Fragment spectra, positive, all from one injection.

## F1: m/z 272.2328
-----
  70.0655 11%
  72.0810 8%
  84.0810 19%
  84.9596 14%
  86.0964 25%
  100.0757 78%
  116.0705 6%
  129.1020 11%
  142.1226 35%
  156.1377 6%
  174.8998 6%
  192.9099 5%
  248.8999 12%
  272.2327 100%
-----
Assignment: The ion is C14H30N3O2+. tR 86 s.
Annotated peaks: m/z 70.0655 C4H8N+; m/z 72.0810 C4H10N+; m/z 84.0810 C5H10N+ (C9H20N2O2 lost); m/z 86.0964 C5H12N+ (C9H18N2O2 lost); m/z 100.0757 C5H10NO+ (C9H20N2O lost); m/z 116.0705 C5H10NO2+ (C9H20N2 lost); m/z 129.1020 C6H13N2O+ (C8H17NO lost); m/z 142.1226 C8H16NO+ (C6H14N2O lost); m/z 156.1377 C9H18NO+ (C5H12N2O lost); m/z 272.2327 C14H30N3O2+ precursor

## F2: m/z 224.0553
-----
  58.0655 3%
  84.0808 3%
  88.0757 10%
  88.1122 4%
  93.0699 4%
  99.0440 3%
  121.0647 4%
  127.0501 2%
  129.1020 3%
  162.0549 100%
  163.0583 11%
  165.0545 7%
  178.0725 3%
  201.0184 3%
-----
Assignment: C10H10NO5+; most likely C10H9NO5 as [M+H]+. No structure assigned. tR 30 s.
Structure candidates for C10H9NO5 [M+H]+, most likely first: 40% 2,3-dihydro-3,5-dihydroxy-2-oxo-3-indoleacetic acid, O=C(O)CC1(O)C(=O)Nc2ccc(O)cc21; 5% CC1(OC(=O)O)CC2=CC(=O)C(=O)C=C2N1; 4% 4,6-dihydroxy-2-oxo-1,3-dihydroquinoline-4-carboxylic acid, O=C1CC(O)(C(=O)O)c2cc(O)ccc2N1; 51% none of these
Annotated peaks: m/z 93.0699 C7H9+ (C3HNO5 lost); m/z 162.0549 C9H8NO2+ (CH2O3 lost); m/z 165.0545 C9H9O3+ (CHNO2 lost)

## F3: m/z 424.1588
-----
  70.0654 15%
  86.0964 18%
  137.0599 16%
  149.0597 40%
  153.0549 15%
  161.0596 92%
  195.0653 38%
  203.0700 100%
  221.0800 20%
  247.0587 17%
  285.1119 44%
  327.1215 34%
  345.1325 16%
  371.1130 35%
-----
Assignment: C20H26NO9+; most likely C20H22O9 as [M+NH4]+. No structure assigned. tR 156 s.
Structure candidates for C20H22O9 [M+NH4]+, most likely first: 15% COc1cc(C(O)C(Oc2ccc(CCC(=O)O)cc2OC)C(=O)O)ccc1O (in silico); 3% COC(=O)C(c1ccc(O)c(OC)c1)C(CO)Oc1ccc(C(=O)O)cc1OC; 82% none of these
Annotated peaks: m/z 137.0599 C8H9O2+; m/z 149.0597 C9H9O2+; m/z 153.0549 C8H9O3+; m/z 161.0596 C10H9O2+; m/z 195.0653 C10H11O4+; m/z 203.0700 C12H11O3+; m/z 221.0800 C12H13O4+; m/z 247.0587 C13H11O5+ (C7H15NO4 lost); m/z 285.1119 C17H17O4+ (C3H9NO5 lost); m/z 327.1215 C19H19O5+ (CH7NO4 lost); m/z 345.1325 C19H21O6+ (CH5NO3 lost); m/z 371.1130 C20H19O7+ (2 H2O + NH3 lost)

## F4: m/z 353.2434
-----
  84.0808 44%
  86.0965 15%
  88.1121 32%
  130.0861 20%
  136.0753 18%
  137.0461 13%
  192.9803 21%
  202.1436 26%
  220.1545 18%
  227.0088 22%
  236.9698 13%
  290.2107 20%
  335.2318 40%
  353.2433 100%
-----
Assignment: The ion is C19H33N2O4+. tR 27 s.
Annotated peaks: m/z 84.0808 C5H10N+; m/z 86.0965 C5H12N+; m/z 88.1121 C5H14N+; m/z 130.0861 C6H12NO2+; m/z 136.0753 C8H10NO+; m/z 137.0461 C7H7NO2+•; m/z 202.1436 C10H20NO3+ (C9H13NO lost); m/z 220.1545 C10H22NO4+ (C9H11N lost); m/z 290.2107 C18H28NO2+ (CH5NO2 lost); m/z 335.2318 C19H31N2O3+ (H2O lost); m/z 353.2433 C19H33N2O4+ precursor

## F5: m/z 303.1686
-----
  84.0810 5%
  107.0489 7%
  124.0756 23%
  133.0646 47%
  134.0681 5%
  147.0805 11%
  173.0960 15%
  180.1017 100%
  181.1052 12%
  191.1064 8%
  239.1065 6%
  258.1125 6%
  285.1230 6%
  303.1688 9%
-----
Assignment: The ion is C17H23N2O3+. tR 160 s.
Annotated peaks: m/z 84.0810 C5H10N+; m/z 107.0489 C7H7O+ (C10H16N2O2 lost); m/z 124.0756 C7H10NO+ (C10H13NO2 lost); m/z 133.0646 C9H9O+ (C8H14N2O2 lost); m/z 147.0805 C10H11O+ (C7H12N2O2 lost); m/z 173.0960 C12H13O+ (C5H10N2O2 lost); m/z 180.1017 C10H14NO2+ (C7H9NO lost); m/z 191.1064 C12H15O2+ (C5H8N2O lost); m/z 239.1065 C16H15O2+ (CH8N2O lost); m/z 258.1125 C15H16NO3+ (C2H7N lost); m/z 303.1688 C17H23N2O3+ precursor

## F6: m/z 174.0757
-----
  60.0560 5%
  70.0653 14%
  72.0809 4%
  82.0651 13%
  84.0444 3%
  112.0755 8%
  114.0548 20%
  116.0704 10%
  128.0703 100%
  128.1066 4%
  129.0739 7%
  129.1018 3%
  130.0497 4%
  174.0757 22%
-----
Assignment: Level 3: related to the [M+H]+ ion of a known compound, O=C(O)CC(C(=O)O)N1CCCC1C(=O)O, with -C2H2O2 (-58.0055 Da). 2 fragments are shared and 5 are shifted. Ion C7H12NO4+, neutral C7H11NO4. The formula is firmer than the structure. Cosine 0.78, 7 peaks. tR 20 s.
Annotated peaks: m/z 70.0653 C4H8N+ (C3H4O4 lost); m/z 114.0548 C5H8NO2+ (C2H4O2 lost); m/z 128.0703 C6H10NO2+ (CH2O2 lost); m/z 174.0757 C7H12NO4+ precursor

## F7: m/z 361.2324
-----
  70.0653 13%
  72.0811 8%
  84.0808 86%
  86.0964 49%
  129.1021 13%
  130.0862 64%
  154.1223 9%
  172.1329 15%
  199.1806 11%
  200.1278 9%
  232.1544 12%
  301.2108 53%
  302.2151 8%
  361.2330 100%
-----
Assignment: C17H33N2O6+; most likely C17H32N2O6 as [M+H]+. No structure assigned. Class: Carboxylic acids and derivatives. tR 96 s.
Annotated peaks: m/z 70.0653 C4H8N+; m/z 72.0811 C4H10N+; m/z 84.0808 C5H10N+; m/z 86.0964 C5H12N+; m/z 129.1021 C6H13N2O+; m/z 130.0862 C6H12NO2+; m/z 154.1223 C9H16NO+; m/z 172.1329 C9H18NO2+ (C8H15NO4 lost); m/z 199.1806 C11H23N2O+ (C6H10O5 lost); m/z 200.1278 C10H18NO3+ (C7H15NO3 lost); m/z 232.1544 C11H22NO4+ (C6H11NO2 lost); m/z 301.2108 C15H29N2O4+ (C2H4O2 lost); m/z 361.2330 C17H33N2O6+ precursor

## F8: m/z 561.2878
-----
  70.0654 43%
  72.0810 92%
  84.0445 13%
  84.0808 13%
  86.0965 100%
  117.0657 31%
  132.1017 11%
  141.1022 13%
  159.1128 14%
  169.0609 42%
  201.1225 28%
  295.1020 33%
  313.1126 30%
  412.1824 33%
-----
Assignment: C23H41N6O10+; most likely C23H40N6O10 as [M+H]+. No structure assigned. tR 117 s.
Annotated peaks: m/z 70.0654 C4H8N+; m/z 72.0810 C4H10N+; m/z 84.0445 C4H6NO+; m/z 84.0808 C5H10N+; m/z 86.0965 C5H12N+; m/z 117.0657 C4H9N2O2+; m/z 132.1017 C6H14NO2+; m/z 141.1022 C7H13N2O+; m/z 159.1128 C7H15N2O2+; m/z 169.0609 C7H9N2O3+; m/z 201.1225 C9H17N2O3+; m/z 412.1824 C17H26N5O7+ (C6H15NO3 lost)

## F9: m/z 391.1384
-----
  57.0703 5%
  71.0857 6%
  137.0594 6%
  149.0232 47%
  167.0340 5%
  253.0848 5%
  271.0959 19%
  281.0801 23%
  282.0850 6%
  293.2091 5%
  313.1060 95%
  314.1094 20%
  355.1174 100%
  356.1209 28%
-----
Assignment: C20H23O8+; most likely C20H22O8 as [M+H]+. No structure assigned. tR 181 s.
Annotated peaks: m/z 57.0703 C4H9+; m/z 71.0857 C5H11+; m/z 137.0594 C8H9O2+; m/z 149.0232 C8H5O3+; m/z 167.0340 C8H7O4+; m/z 253.0848 C16H13O3+ (C4H10O5 lost); m/z 271.0959 C16H15O4+ (C4H8O4 lost); m/z 281.0801 C17H13O4+ (C3H10O4 lost); m/z 313.1060 C18H17O5+ (C2H6O3 lost); m/z 355.1174 C20H19O6+ (2 H2O lost)

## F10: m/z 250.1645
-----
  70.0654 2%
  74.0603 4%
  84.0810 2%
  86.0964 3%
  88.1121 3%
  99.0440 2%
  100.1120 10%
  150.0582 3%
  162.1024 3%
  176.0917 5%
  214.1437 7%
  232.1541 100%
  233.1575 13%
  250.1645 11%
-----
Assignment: C11H24NO5+; most likely C11H23NO5 as [M+H]+. No structure assigned. Class: Organooxygen compounds. tR 26 s.
Structure candidates for C11H23NO5 [M+H]+, most likely first: 9% 3,4,5,6-tetrahydroxy-2-(pentylamino)hexanal, CCCCCNC(C=O)C(O)C(O)C(O)CO; 4% CC(C)CCNCC1OC(O)(CO)C(O)C1O; 3% CC(C)CCNC(C=O)C(O)C(O)C(O)CO (in silico); 84% none of these
Annotated peaks: m/z 74.0603 C3H8NO+ (C8H16O4 lost); m/z 100.1120 C6H14N+ (C5H10O5 lost); m/z 176.0917 C7H14NO4+ (C4H10O lost); m/z 214.1437 C11H20NO3+ (2 H2O lost); m/z 232.1541 C11H22NO4+ (H2O lost); m/z 250.1645 C11H24NO5+ precursor

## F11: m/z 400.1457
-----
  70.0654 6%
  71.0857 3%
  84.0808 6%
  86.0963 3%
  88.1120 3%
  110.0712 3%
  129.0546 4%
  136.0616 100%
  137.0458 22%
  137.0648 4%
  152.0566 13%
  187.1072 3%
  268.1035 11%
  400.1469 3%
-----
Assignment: C15H22N5O8+; most likely C15H21N5O8 as [M+H]+. No structure assigned. Class: Purine nucleosides. tR 27 s.
Structure candidates for C15H21N5O8 [M+H]+, most likely first: 15% Nc1ncnc2c1ncn2C1OC(COC2OC(CO)C(O)C2O)C(O)C1O; 11% Nc1ncnc2c1ncn2C1OC(CO)C(O)C1OC1OC(CO)C(O)C1O; 4% Nc1ncnc2c1ncn2C1OC(CO)C(OC2OC(CO)C(O)C2O)C1O; 4% Nc1ncnc2c1ncn2C1OC(COC2OCC(O)C(O)C2O)C(O)C1O; 3% OCC1OC(Nc2ncnc3c2ncn3C2OC(CO)C(O)C2O)C(O)C1O; 63% none of these
Annotated peaks: m/z 70.0654 C4H8N+; m/z 84.0808 C5H10N+; m/z 129.0546 C6H9O3+; m/z 136.0616 C5H6N5+; m/z 137.0458 C5H5N4O+; m/z 152.0566 C5H6N5O+; m/z 268.1035 C10H14N5O4+ (C5H8O4 lost); m/z 400.1469 C15H22N5O8+ precursor

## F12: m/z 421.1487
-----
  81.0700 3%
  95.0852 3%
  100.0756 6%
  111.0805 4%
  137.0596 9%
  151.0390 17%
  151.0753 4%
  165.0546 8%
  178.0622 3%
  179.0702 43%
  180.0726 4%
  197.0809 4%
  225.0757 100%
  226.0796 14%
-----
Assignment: The ion is C21H25O9+. tR 181 s.
Annotated peaks: m/z 137.0596 C8H9O2+; m/z 151.0390 C8H7O3+; m/z 151.0753 C9H11O2+; m/z 165.0546 C9H9O3+; m/z 179.0702 C10H11O3+; m/z 197.0809 C10H13O4+; m/z 225.0757 C11H13O5+ (C10H12O4 lost)

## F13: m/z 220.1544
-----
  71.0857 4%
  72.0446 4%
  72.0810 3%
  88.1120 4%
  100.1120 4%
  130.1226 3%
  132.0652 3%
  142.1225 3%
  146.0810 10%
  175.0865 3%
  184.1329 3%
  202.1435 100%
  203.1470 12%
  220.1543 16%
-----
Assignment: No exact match. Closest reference: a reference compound, CCCC(C)NC(C=O)C(O)C(O)C(O)CO ([M+H]+ 250.1649), shifted by -30.0106 (-CH2O). (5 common, 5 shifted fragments) Formula C10H21NO4, [M+H]+. Treat the relationship as a lead only. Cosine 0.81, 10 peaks. tR 28 s.
Annotated peaks: m/z 71.0857 C5H11+ (C5H11NO4 lost); m/z 72.0446 C3H6NO+ (C7H16O3 lost); m/z 100.1120 C6H14N+ (C4H8O4 lost); m/z 130.1226 C7H16NO+ (C3H6O3 lost); m/z 132.0652 C5H10NO3+ (C5H12O lost); m/z 142.1225 C8H16NO+ (C2H6O3 lost); m/z 184.1329 C10H18NO2+ (2 H2O lost); m/z 202.1435 C10H20NO3+ (H2O lost); m/z 220.1543 C10H22NO4+ precursor

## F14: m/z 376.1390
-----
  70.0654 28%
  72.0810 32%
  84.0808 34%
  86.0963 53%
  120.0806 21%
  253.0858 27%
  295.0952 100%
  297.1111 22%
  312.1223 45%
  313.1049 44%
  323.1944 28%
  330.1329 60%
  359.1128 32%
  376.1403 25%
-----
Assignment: The ion is C19H22NO7+. tR 119 s.
Annotated peaks: m/z 70.0654 C4H8N+; m/z 72.0810 C4H10N+; m/z 84.0808 C5H10N+; m/z 86.0963 C5H12N+; m/z 120.0806 C8H10N+; m/z 253.0858 C16H13O3+ (C3H9NO4 lost); m/z 295.0952 C18H15O4+ (CH7NO3 lost); m/z 297.1111 C18H17O4+ (CH5NO3 lost); m/z 312.1223 C18H18NO4+ (CH2O2 + H2O lost); m/z 313.1049 C18H17O5+ (CH5NO2 lost); m/z 330.1329 C18H20NO5+ (CH2O2 lost); m/z 359.1128 C19H19O7+ (NH3 lost); m/z 376.1403 C19H22NO7+ precursor

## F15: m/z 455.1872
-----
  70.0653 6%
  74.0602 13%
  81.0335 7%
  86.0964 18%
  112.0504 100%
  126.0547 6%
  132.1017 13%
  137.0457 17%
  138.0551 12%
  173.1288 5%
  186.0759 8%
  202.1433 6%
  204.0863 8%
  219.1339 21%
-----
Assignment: The ion is C18H27N6O8+. tR 22 s.
Structure candidates, most likely first: 30% Deoxycytidine, N=c1ccn(C2CC(O)C(CO)O2)c(O)n1 as [2M+H]+; 28% NC1=NC(=O)N(C2CC(O)C(CO)O2)C(C2C=C3N(C4CC(O)C(CO)O4)C(=O)N32)C1N as [M+H]+; 3% Nc1ccn(C2OC(CO)CC2O)c(=O)n1 as [2M+H]+; 39% none of these
Annotated peaks: m/z 70.0653 C4H8N+; m/z 74.0602 C3H8NO+; m/z 81.0335 C5H5O+; m/z 86.0964 C5H12N+; m/z 112.0504 C4H6N3O+; m/z 126.0547 C6H8NO2+; m/z 132.1017 C6H14NO2+; m/z 137.0457 C5H5N4O+; m/z 138.0551 C7H8NO2+; m/z 173.1288 C8H17N2O2+; m/z 186.0759 C8H12NO4+; m/z 202.1433 C10H20NO3+; m/z 204.0863 C8H14NO5+

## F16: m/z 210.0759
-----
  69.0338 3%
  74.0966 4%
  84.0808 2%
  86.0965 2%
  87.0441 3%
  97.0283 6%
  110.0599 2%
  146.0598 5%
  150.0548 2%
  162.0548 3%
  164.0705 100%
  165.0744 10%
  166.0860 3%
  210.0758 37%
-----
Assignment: C10H12NO4+; most likely C10H11NO4 as [M+H]+. No structure assigned. tR 21 s.
Annotated peaks: m/z 97.0283 C5H5O2+ (C5H7NO2 lost); m/z 146.0598 C9H8NO+ (CH2O2 + H2O lost); m/z 164.0705 C9H10NO2+ (CH2O2 lost); m/z 210.0758 C10H12NO4+ precursor

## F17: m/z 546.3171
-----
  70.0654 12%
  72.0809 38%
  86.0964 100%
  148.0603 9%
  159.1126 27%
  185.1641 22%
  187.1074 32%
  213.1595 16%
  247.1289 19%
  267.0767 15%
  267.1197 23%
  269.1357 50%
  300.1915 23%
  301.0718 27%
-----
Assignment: C24H44N5O9+; most likely C24H43N5O9 as [M+H]+. No structure assigned. Class: Carboxylic acids and derivatives. tR 119 s.
Annotated peaks: m/z 70.0654 C4H8N+; m/z 72.0809 C4H10N+; m/z 86.0964 C5H12N+; m/z 148.0603 C5H10NO4+; m/z 159.1126 C7H15N2O2+; m/z 185.1641 C10H21N2O+; m/z 187.1074 C8H15N2O3+; m/z 213.1595 C11H21N2O2+; m/z 247.1289 C10H19N2O5+; m/z 267.0767 C15H11N2O3+; m/z 267.1197 C9H19N2O7+; m/z 269.1357 C9H21N2O7+; m/z 300.1915 C14H26N3O4+

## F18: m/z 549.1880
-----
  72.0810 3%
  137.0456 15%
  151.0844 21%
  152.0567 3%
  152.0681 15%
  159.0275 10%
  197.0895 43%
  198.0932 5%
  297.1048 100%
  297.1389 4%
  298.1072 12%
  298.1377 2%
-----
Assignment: Not annotated. tR 27 s.

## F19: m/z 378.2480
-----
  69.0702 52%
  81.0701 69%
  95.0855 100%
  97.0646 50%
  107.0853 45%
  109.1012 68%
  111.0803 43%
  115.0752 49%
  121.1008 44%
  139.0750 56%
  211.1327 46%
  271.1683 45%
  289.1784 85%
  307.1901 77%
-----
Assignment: The ion is C18H36NO7+. tR 177 s.
Annotated peaks: m/z 69.0702 C5H9+; m/z 81.0701 C6H9+; m/z 95.0855 C7H11+; m/z 97.0646 C6H9O+; m/z 107.0853 C8H11+; m/z 109.1012 C8H13+; m/z 111.0803 C7H11O+; m/z 115.0752 C6H11O2+; m/z 139.0750 C8H11O2+; m/z 289.1784 C18H25O3+ (H11NO4 lost); m/z 307.1901 C18H27O4+ (H9NO3 lost)

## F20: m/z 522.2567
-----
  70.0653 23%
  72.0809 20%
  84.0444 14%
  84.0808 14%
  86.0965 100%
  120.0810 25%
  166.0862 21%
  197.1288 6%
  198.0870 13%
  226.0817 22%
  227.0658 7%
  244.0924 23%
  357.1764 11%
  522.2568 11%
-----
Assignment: C24H36N5O8+; most likely C24H35N5O8 as [M+H]+. No structure assigned. Class: Polypeptides. tR 146 s.
Structure candidates for C24H35N5O8 [M+H]+, most likely first: 13% CCC(C)C(NC(=O)C(CC(=O)O)NC(=O)C(N)CCC(N)=O)C(=O)NC(Cc1ccccc1)C(=O)O (in silico); 87% none of these
Annotated peaks: m/z 70.0653 C4H8N+; m/z 72.0809 C4H10N+; m/z 84.0444 C4H6NO+; m/z 84.0808 C5H10N+; m/z 86.0965 C5H12N+; m/z 120.0810 C8H10N+; m/z 166.0862 C9H12NO2+; m/z 197.1288 C10H17N2O2+; m/z 198.0870 C8H12N3O3+; m/z 226.0817 C9H12N3O4+; m/z 227.0658 C9H11N2O5+; m/z 244.0924 C9H14N3O5+; m/z 357.1764 C15H25N4O6+ (C9H11NO2 lost); m/z 522.2568 C24H36N5O8+ precursor

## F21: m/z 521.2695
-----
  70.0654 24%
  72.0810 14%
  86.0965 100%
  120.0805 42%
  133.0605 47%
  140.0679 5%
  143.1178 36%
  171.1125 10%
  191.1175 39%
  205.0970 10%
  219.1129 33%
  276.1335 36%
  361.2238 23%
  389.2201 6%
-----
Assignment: C24H37N6O7+; most likely C24H36N6O7 as [M+H]+. No structure assigned. Class: Polypeptides. tR 136 s.
Structure candidates for C24H36N6O7 [M+H]+, most likely first: 45% CCC(C)C(NC(=O)CNC(=O)C(Cc1ccccc1)NC(=O)C(C)N)C(=O)NC(CC(N)=O)C(=O)O; 55% none of these
Annotated peaks: m/z 70.0654 C4H8N+; m/z 72.0810 C4H10N+; m/z 86.0965 C5H12N+; m/z 120.0805 C8H10N+; m/z 133.0605 C4H9N2O3+; m/z 143.1178 C7H15N2O+; m/z 171.1125 C8H15N2O2+; m/z 191.1175 C11H15N2O+; m/z 205.0970 C11H13N2O2+; m/z 219.1129 C12H15N2O2+; m/z 276.1335 C14H18N3O3+

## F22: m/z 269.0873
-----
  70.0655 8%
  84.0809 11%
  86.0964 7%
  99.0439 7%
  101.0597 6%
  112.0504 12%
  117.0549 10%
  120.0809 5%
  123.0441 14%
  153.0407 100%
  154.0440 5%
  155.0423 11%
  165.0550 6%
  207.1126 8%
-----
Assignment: C10H13N4O5+; most likely C10H12N4O5 as [M+H]+. No structure assigned. Class: Purine nucleosides. tR 36 s.
Annotated peaks: m/z 70.0655 C4H8N+ (C6H5N3O5 lost); m/z 84.0809 C5H10N+ (C5H3N3O5 lost); m/z 99.0439 C5H7O2+ (C5H6N4O3 lost); m/z 101.0597 C5H9O2+ (C5H4N4O3 lost); m/z 112.0504 C4H6N3O+ (C6H7NO4 lost); m/z 117.0549 C5H9O3+ (C5H4N4O2 lost); m/z 120.0809 C8H10N+ (C2H3N3O5 lost); m/z 123.0441 C7H7O2+ (C3H6N4O3 lost); m/z 153.0407 C5H5N4O2+ (C5H8O3 lost)

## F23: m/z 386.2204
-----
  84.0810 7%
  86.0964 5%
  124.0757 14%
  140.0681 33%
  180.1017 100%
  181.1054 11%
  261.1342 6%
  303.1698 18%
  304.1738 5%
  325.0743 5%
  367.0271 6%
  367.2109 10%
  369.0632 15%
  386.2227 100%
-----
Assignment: No annotation. tR 171 s.

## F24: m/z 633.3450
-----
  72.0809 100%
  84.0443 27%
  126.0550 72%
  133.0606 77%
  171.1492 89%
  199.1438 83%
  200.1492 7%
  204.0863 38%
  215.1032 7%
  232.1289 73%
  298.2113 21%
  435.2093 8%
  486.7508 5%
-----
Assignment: C27H49N6O11+; most likely C27H48N6O11 as [M+H]+. No structure assigned. Class: Saccharolipids. tR 57 s.
Structure candidates for C27H48N6O11 [M+H]+, most likely first: 19% CC(=O)NC1C(NC(=O)CC(NC(=O)C(NC(=O)C(NC(=O)C(N)C(C)C)C(C)C)C(C)C)C(=O)O)OC(CO)C(O)C1O (in silico); 81% none of these
Annotated peaks: m/z 72.0809 C4H10N+; m/z 84.0443 C4H6NO+; m/z 126.0550 C6H8NO2+; m/z 133.0606 C4H9N2O3+; m/z 171.1492 C9H19N2O+; m/z 199.1438 C10H19N2O2+; m/z 204.0863 C8H14NO5+; m/z 232.1289 C9H18N3O4+; m/z 298.2113 C15H28N3O3+; m/z 435.2093 C17H31N4O9+ (C10H18N2O2 lost)

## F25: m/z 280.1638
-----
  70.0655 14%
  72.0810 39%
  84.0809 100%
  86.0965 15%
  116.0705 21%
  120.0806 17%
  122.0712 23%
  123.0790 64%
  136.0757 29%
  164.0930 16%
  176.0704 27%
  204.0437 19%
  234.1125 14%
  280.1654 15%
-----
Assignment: The ion is C14H22N3O3+. tR 36 s.
Annotated peaks: m/z 70.0655 C4H8N+; m/z 72.0810 C4H10N+; m/z 84.0809 C5H10N+ (C9H12N2O3 lost); m/z 86.0965 C5H12N+ (C9H10N2O3 lost); m/z 116.0705 C5H10NO2+ (C9H12N2O lost); m/z 120.0806 C8H10N+ (C6H12N2O3 lost); m/z 122.0712 C6H8N3+ (C8H14O3 lost); m/z 123.0790 C6H9N3+•; m/z 136.0757 C8H10NO+ (C6H12N2O2 lost); m/z 176.0704 C10H10NO2+ (C4H12N2O lost); m/z 234.1125 C13H16NO3+ (CH6N2 lost); m/z 280.1654 C14H22N3O3+ precursor

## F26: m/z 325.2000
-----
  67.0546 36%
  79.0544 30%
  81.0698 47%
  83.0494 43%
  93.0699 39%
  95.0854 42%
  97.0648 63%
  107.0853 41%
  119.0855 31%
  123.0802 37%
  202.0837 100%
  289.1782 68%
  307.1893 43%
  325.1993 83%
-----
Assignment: Best ion formula, uncertain: C18H29O5+. tR 159 s.
Annotated peaks: m/z 67.0546 C5H7+; m/z 79.0544 C6H7+; m/z 81.0698 C6H9+; m/z 83.0494 C5H7O+; m/z 93.0699 C7H9+; m/z 95.0854 C7H11+; m/z 97.0648 C6H9O+; m/z 107.0853 C8H11+; m/z 119.0855 C9H11+; m/z 123.0802 C8H11O+; m/z 289.1782 C18H25O3+ (2 H2O lost); m/z 307.1893 C18H27O4+ (H2O lost); m/z 325.1993 C18H29O5+ precursor

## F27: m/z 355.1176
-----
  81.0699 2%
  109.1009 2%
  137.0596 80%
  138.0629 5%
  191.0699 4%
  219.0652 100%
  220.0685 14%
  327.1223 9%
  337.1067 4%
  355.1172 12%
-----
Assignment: The ion is C20H19O6+. tR 177 s.
Annotated peaks: m/z 137.0596 C8H9O2+; m/z 219.0652 C12H11O4+ (C8H8O2 lost); m/z 327.1223 C19H19O5+ (CO lost); m/z 355.1172 C20H19O6+ precursor

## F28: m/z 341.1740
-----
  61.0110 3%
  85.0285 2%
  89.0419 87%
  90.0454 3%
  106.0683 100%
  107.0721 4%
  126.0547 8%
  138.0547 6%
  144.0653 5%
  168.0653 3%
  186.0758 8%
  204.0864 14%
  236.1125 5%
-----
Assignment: No confident match or formula. tR 21 s.

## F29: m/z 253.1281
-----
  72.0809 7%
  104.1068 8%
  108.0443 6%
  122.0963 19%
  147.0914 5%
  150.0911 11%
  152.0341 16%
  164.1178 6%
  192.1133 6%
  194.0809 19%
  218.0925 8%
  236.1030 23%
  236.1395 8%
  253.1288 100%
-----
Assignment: C11H17N4O3+; most likely C11H16N4O3 as [M+H]+. No structure assigned. tR 116 s.
Annotated peaks: m/z 72.0809 C4H10N+ (C7H7N3O3 lost); m/z 104.1068 C5H14NO+ (C6H3N3O2 lost); m/z 108.0443 C6H6NO+ (C5H11N3O2 lost); m/z 122.0963 C8H12N+ (C3H5N3O3 lost); m/z 147.0914 C9H11N2+ (C2H6N2O3 lost); m/z 150.0911 C9H12NO+ (C2H5N3O2 lost); m/z 152.0341 C7H6NO3+ (C4H11N3 lost); m/z 164.1178 C9H14N3+ (C2H3NO3 lost); m/z 192.1133 C10H14N3O+ (CH3NO2 lost); m/z 194.0809 C10H12NO3+ (CH5N3 lost); m/z 218.0925 C11H12N3O2+ (H2O + NH3 lost); m/z 236.1030 C11H14N3O3+ (NH3 lost); m/z 253.1288 C11H17N4O3+ precursor

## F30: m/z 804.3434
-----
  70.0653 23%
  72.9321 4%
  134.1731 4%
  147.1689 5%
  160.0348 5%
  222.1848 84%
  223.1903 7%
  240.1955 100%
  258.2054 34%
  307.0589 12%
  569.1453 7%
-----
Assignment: No annotation. tR 152 s.

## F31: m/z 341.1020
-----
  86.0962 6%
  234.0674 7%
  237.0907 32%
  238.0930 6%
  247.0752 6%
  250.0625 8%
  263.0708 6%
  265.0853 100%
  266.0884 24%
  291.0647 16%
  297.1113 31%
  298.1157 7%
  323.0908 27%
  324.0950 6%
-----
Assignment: C19H17O6+; most likely C19H16O6 as [M+H]+. No structure assigned. tR 152 s.
Annotated peaks: m/z 237.0907 C16H13O2+ (C3H4O4 lost); m/z 247.0752 C17H11O2+ (C2H6O4 lost); m/z 263.0708 C17H11O3+ (C2H6O3 lost); m/z 265.0853 C17H13O3+ (C2H4O3 lost); m/z 291.0647 C18H11O4+ (CH6O2 lost); m/z 297.1113 C18H17O4+ (CO2 lost); m/z 323.0908 C19H15O5+ (H2O lost)

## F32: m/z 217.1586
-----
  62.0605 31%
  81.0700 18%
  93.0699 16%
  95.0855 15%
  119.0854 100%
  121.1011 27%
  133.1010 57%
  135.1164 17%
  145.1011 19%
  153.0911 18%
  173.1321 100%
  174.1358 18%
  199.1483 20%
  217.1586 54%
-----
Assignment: The ion is C15H21O+. tR 131 s.
Annotated peaks: m/z 81.0700 C6H9+ (C9H12O lost); m/z 93.0699 C7H9+ (C8H12O lost); m/z 95.0855 C7H11+ (C8H10O lost); m/z 119.0854 C9H11+ (C6H10O lost); m/z 133.1010 C10H13+ (C5H8O lost); m/z 135.1164 C10H15+ (C5H6O lost); m/z 145.1011 C11H13+ (C4H8O lost); m/z 173.1321 C13H17+ (C2H4O lost); m/z 199.1483 C15H19+ (H2O lost); m/z 217.1586 C15H21O+ precursor

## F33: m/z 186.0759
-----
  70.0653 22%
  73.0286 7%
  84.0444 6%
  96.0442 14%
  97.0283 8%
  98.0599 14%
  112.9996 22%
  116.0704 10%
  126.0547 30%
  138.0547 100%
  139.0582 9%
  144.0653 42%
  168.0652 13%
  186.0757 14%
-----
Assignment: The ion is C8H12NO4+. Possibly formed in the source. tR 19 s.
Annotated peaks: m/z 70.0653 C4H8N+ (C4H4O4 lost); m/z 73.0286 C3H5O2+ (C5H7NO2 lost); m/z 84.0444 C4H6NO+ (C4H6O3 lost); m/z 96.0442 C5H6NO+ (C3H6O3 lost); m/z 97.0283 C5H5O2+ (C3H7NO2 lost); m/z 98.0599 C5H8NO+ (C3H4O3 lost); m/z 116.0704 C5H10NO2+ (C3H2O2 lost); m/z 126.0547 C6H8NO2+ (C2H4O2 lost); m/z 138.0547 C7H8NO2+ (CH4O2 lost); m/z 144.0653 C6H10NO3+ (C2H2O lost); m/z 168.0652 C8H10NO3+ (H2O lost); m/z 186.0757 C8H12NO4+ precursor

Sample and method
Sample origin: Mus musculus
Mass spectrometer: Q Exactive
Method: C18 UHPLC, Q Exactive, positive mode
Strain: C57BL/6N
Material: feces
Data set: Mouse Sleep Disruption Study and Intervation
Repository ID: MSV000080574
